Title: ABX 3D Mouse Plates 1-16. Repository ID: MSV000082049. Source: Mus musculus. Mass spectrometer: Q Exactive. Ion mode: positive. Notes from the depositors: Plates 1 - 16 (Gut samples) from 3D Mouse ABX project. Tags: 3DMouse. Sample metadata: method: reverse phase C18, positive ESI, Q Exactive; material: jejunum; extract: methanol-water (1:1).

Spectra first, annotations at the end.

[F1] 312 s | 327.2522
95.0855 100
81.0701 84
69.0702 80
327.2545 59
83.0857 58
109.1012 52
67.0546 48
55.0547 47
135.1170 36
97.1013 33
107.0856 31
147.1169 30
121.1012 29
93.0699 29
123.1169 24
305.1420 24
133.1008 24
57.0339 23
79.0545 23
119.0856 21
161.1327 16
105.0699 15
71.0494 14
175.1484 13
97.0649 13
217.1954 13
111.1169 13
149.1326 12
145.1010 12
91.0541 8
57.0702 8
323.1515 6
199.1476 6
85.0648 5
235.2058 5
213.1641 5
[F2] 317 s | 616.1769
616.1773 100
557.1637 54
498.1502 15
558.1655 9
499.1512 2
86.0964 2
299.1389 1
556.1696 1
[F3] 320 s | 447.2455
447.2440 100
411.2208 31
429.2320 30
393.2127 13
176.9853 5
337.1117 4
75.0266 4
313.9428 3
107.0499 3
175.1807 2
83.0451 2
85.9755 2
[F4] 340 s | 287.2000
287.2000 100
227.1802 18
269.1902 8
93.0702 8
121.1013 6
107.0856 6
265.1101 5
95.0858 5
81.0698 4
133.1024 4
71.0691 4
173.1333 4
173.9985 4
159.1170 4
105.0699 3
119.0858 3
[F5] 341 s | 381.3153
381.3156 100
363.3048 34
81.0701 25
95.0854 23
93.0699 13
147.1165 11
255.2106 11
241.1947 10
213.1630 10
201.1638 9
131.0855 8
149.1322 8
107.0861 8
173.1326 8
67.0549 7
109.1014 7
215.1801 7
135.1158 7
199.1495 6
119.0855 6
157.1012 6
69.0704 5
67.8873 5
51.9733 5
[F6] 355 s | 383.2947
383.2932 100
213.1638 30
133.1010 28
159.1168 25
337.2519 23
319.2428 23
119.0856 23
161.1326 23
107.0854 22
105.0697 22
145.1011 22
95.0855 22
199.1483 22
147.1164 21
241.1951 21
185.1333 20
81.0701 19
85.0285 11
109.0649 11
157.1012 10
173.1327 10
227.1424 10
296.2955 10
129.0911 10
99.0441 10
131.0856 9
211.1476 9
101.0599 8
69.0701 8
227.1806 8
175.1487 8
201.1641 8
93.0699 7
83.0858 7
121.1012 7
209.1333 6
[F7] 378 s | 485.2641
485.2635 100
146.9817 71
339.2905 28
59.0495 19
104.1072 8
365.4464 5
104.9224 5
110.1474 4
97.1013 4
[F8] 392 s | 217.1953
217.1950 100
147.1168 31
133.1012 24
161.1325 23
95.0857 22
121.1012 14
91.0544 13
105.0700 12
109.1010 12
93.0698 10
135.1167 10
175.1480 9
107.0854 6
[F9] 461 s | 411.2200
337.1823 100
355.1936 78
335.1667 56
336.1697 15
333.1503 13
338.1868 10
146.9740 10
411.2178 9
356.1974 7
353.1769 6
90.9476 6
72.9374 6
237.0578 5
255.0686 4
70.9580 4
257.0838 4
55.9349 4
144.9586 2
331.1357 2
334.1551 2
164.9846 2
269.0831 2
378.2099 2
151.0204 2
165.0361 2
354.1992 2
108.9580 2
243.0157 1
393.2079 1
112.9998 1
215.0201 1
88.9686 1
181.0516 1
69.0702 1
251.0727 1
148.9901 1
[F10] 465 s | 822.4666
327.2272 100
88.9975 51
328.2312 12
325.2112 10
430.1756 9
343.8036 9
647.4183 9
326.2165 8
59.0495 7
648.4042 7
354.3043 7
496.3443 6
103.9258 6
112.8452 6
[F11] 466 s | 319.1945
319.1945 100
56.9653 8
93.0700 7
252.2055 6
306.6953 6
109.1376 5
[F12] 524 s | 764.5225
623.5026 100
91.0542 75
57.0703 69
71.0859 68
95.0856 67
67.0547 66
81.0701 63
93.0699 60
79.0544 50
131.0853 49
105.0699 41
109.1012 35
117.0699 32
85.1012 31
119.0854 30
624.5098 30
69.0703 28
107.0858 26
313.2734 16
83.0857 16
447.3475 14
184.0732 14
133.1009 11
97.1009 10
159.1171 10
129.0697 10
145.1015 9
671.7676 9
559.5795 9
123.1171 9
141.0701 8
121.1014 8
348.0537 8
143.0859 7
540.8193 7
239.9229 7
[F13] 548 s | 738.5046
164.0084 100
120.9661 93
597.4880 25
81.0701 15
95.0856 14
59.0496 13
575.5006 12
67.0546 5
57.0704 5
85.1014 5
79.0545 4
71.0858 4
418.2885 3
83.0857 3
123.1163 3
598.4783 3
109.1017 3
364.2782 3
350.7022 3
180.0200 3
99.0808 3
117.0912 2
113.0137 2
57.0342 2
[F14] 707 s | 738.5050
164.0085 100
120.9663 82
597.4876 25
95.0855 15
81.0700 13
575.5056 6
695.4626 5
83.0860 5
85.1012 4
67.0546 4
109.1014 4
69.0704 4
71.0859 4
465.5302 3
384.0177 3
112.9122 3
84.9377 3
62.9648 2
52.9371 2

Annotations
F1 (327.2522): Fragments: 95.0855 C7H11+, 83.0857 C6H11+, 81.0701 C6H9+, 69.0702 C5H9+. Composition C19H35O4+; not identified further.
F2 (616.1769): No annotation.
F3 (447.2455): No confident match or formula.
F4 (287.2000): Main product ions: 269.1902 C19H25O+, 227.1802 C17H23+, 121.1013 C9H13+, 107.0856 C8H11+, 95.0858 C7H11+, 93.0702 C7H9+. Composition C19H27O2+; not identified further.
F5 (381.3153): Composition C27H41O+; not identified further. Likely class: Steroids and steroid derivatives.
Structure candidates, most likely first: Secalciferol, C=C1CCC(O)CC1=CC=C1CCCC2(C)C1CCC2C(C)CCC(O)C(C)(C)O as [M+H-2H2O]+ 25%; 3-hydroxy-5-cholestenoic acid, CC(CCCC(C)C1CCC2C3CC=C4CC(O)CCC4(C)C3CCC12C)C(=O)O as [M+H-2H2O]+ 9%; CC(C=CC1CC1C)C1CCC2C3=CC=C4CC(O)CCC4(C)C3CCC21C as [M+H]+ 6%; C=C1CCC(O)CC1=CC=C1CCCC2(C)C1CCC2C(C)CCCC(C)(O)CO as [M+H-2H2O]+ 3%; C=CC(=O)CCCC(C)C1CCC2C3C(O)CC4CC(O)CCC4(C)C3CCC12C as [M+H-2H2O]+ 3%; not listed 54%
F6 (383.2947): Ion C26H39O2+, likely [M+H-2H2O]+ of C26H42O4; structure open. Likely class: Steroids and steroid derivatives.
Structure candidates for C26H42O4 [M+H-2H2O]+, most likely first: CCOC(=O)CCC(C)C1CCC2C3C(O)CC4=CC(O)CCC4(C)C3CCC12C (in silico) 15%; not listed 85%
F7 (485.2641): Composition C23H43NaO7P+; not identified further. Another ion of the same compound would help confirm this.
F8 (217.1953): Composition C16H25+; not identified further.
F9 (411.2200): No confident match or formula.
F10 (822.4666): No annotation.
F11 (319.1945): No annotation.
F12 (764.5225): Composition C43H75NO8P+; not identified further. Likely class: Glycerophospholipids.
F13 (738.5046): Fragment formulas: 164.0084 C2H8NNaO4P+, 95.0856 C7H11+, 81.0701 C6H9+. Ion C39H74NNaO8P+, likely [M+Na]+ of C39H74NO8P; structure open. Likely class: Glycerophospholipids.
F14 (738.5050): Ion C39H74NNaO8P+, likely [M+Na]+ of C39H74NO8P; structure open. Likely class: Glycerophospholipids.
